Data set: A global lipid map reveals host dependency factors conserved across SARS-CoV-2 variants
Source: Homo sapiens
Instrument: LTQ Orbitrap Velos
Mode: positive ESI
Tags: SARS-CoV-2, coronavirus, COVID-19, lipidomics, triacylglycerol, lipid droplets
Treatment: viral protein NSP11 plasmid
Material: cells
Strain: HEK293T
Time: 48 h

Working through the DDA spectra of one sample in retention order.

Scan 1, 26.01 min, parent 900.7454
m/z=184.0737 height=100 label=C5H15NO4P+
m/z=618.5849 height=8 label=C40H76NO3+
m/z=617.6162 height=7
m/z=636.5964 height=6 label=C40H78NO4+
m/z=644.7162 height=4
m/z=615.6371 height=4
Interpretation: Lipid: PC 44:1 (C52H102NO8P, [M+H]+).

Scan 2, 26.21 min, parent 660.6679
m/z=264.2701 height=100 label=C18H34N+
m/z=282.2807 height=20 label=C18H36NO+
m/z=292.3016 height=17 label=C20H38N+
m/z=252.2702 height=13 label=C17H34N+
Interpretation: [M+H-H2O]+ of Cer 18:1;O2/26:0, C44H87NO3 (rule-based lipid annotation).

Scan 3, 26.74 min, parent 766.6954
m/z=521.4592 height=100 label=C33H61O4+
m/z=549.4905 height=76 label=C35H65O4+
m/z=495.4433 height=73 label=C31H59O4+
m/z=493.4276 height=71 label=C31H57O4+
m/z=467.4119 height=59 label=C29H55O4+
m/z=95.0860 height=26 label=C7H11+
m/z=577.5219 height=26 label=C37H69O4+
m/z=109.1017 height=19 label=C8H13+
m/z=211.2067 height=16 label=C14H27O+
m/z=183.1753 height=13 label=C12H23O+
m/z=237.2226 height=12 label=C16H29O+
m/z=97.1017 height=11 label=C7H13+
m/z=123.1174 height=11 label=C9H15+
m/z=239.2381 height=9 label=C16H31O+
m/z=265.2538 height=9 label=C18H33O+
m/z=523.4745 height=8 label=C33H63O4+
m/z=135.1175 height=8 label=C10H15+
m/z=137.1331 height=8 label=C10H17+
m/z=121.1018 height=7 label=C9H13+
m/z=111.1174 height=6 label=C8H15+
m/z=155.1440 height=6 label=C10H19O+
m/z=219.2118 height=4
Interpretation: Lipid: TG 44:1 (C47H88O6, [M+NH4]+).

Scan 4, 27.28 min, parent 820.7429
m/z=549.4911 height=100 label=C35H65O4+
m/z=521.4596 height=97 label=C33H61O4+
m/z=575.5068 height=52 label=C37H67O4+
m/z=547.4753 height=31 label=C35H63O4+
m/z=95.0861 height=21 label=C7H11+
m/z=265.2542 height=15 label=C18H33O+
m/z=237.2227 height=15 label=C16H29O+
m/z=109.1018 height=14 label=C8H13+
m/z=603.5381 height=14 label=C39H71O4+
m/z=121.1019 height=11 label=C9H13+
m/z=135.1177 height=11 label=C10H15+
m/z=97.1017 height=11 label=C7H13+
m/z=211.2070 height=9 label=C14H27O+
m/z=123.1176 height=9 label=C9H15+
m/z=577.5219 height=7 label=C37H69O4+
m/z=111.1175 height=7 label=C8H15+
m/z=149.1334 height=6 label=C11H17+
m/z=219.2120 height=5 label=C16H27+
m/z=268.3015 height=5 label=C18H38N+
m/z=137.1334 height=5 label=C10H17+
m/z=239.2386 height=4 label=C16H31O+
m/z=247.2434 height=4 label=C18H31+
Interpretation: [M+NH4]+ of TG 48:2, C51H94O6 (rule-based lipid annotation).

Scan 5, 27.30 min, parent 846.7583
m/z=575.5068 height=100 label=C37H67O4+
m/z=547.4754 height=76 label=C35H63O4+
m/z=237.2227 height=18 label=C16H29O+
m/z=95.0861 height=14 label=C7H11+
m/z=265.2542 height=14 label=C18H33O+
m/z=121.1019 height=12 label=C9H13+
m/z=135.1177 height=12 label=C10H15+
m/z=109.1018 height=10 label=C8H13+
m/z=603.5381 height=9 label=C39H71O4+
m/z=97.1017 height=9 label=C7H13+
m/z=123.1175 height=8 label=C9H15+
m/z=577.5225 height=7 label=C37H69O4+
m/z=149.1334 height=6 label=C11H17+
m/z=219.2121 height=6 label=C16H27+
m/z=137.1333 height=5 label=C10H17+
m/z=111.1174 height=5 label=C8H15+
m/z=339.2910 height=5 label=C21H39O3+
m/z=311.2600 height=4 label=C19H35O3+
m/z=247.2434 height=4 label=C18H31+
m/z=573.4907 height=4
m/z=107.0861 height=3
m/z=93.0704 height=3
Interpretation: Lipid: TG 50:3 (C53H96O6, [M+NH4]+).

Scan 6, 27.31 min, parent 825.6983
m/z=825.6994 height=100 label=precursor
m/z=549.4912 height=10 label=C35H65O4+
m/z=571.4732 height=10
m/z=543.4418 height=9
m/z=521.4595 height=9 label=C33H61O4+
m/z=597.4890 height=6 label=C37H66NaO4+
m/z=575.5067 height=5 label=C37H67O4+
m/z=569.4575 height=4 label=C35H62NaO4+
m/z=547.4752 height=4 label=C35H63O4+
m/z=572.4761 height=2
m/z=550.4941 height=2
m/z=603.5379 height=2 label=C39H71O4+
m/z=625.5204 height=1 label=C39H70NaO4+
m/z=577.5217 height=1 label=C37H69O4+
m/z=599.5049 height=1
m/z=237.2227 height=1 label=C16H29O+
m/z=544.4448 height=1
m/z=522.4626 height=1
m/z=265.2544 height=1 label=C18H33O+
m/z=95.0878 height=1
m/z=109.1037 height=1
m/z=576.5115 height=1
Interpretation: Likely formula C51H94O6 ([M+Na]+, ion C51H94NaO6+). Class: Glycerolipids. Confidence 0.99.

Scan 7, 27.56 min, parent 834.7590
m/z=535.4756 height=100 label=C34H63O4+
m/z=549.4912 height=100 label=C35H65O4+
m/z=563.5068 height=97 label=C36H67O4+
m/z=561.4912 height=58 label=C36H65O4+
m/z=589.5226 height=50 label=C38H69O4+
m/z=575.5069 height=33 label=C37H67O4+
m/z=95.0861 height=31 label=C7H11+
m/z=109.1018 height=21 label=C8H13+
m/z=135.1176 height=18 label=C10H15+
m/z=265.2542 height=18 label=C18H33O+
m/z=121.1019 height=18 label=C9H13+
m/z=97.1018 height=16 label=C7H13+
m/z=251.2385 height=16 label=C17H31O+
m/z=237.2229 height=16 label=C16H29O+
m/z=123.1176 height=14 label=C9H15+
m/z=111.1175 height=11 label=C8H15+
m/z=149.1335 height=10 label=C11H17+
m/z=137.1333 height=9 label=C10H17+
m/z=577.5225 height=8 label=C37H69O4+
m/z=211.2070 height=8 label=C14H27O+
m/z=239.2386 height=8 label=C16H31O+
m/z=547.4760 height=7 label=C35H63O4+
Interpretation: Lipid: TG 49:2 (C52H96O6, [M+NH4]+).

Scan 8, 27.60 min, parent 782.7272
m/z=509.4595 height=100 label=C32H61O4+
m/z=537.4909 height=79 label=C34H65O4+
m/z=523.4753 height=66 label=C33H63O4+
m/z=95.0860 height=26 label=C7H11+
m/z=109.1019 height=21 label=C8H13+
m/z=495.4441 height=21 label=C31H59O4+
m/z=211.2071 height=15 label=C14H27O+
m/z=239.2385 height=14 label=C16H31O+
m/z=565.5234 height=14 label=C36H69O4+
m/z=123.1175 height=14 label=C9H15+
m/z=551.5062 height=13 label=C35H67O4+
m/z=225.2226 height=11 label=C15H29O+
m/z=97.1017 height=11 label=C7H13+
m/z=146.9827 height=9
m/z=481.4284 height=9 label=C30H57O4+
m/z=137.1333 height=8 label=C10H17+
m/z=111.1175 height=6 label=C8H15+
m/z=599.5026 height=6
m/z=577.5231 height=5
m/z=579.5389 height=4
m/z=183.1755 height=3
Interpretation: Lipid: TG 45:0 (C48H92O6, [M+NH4]+).
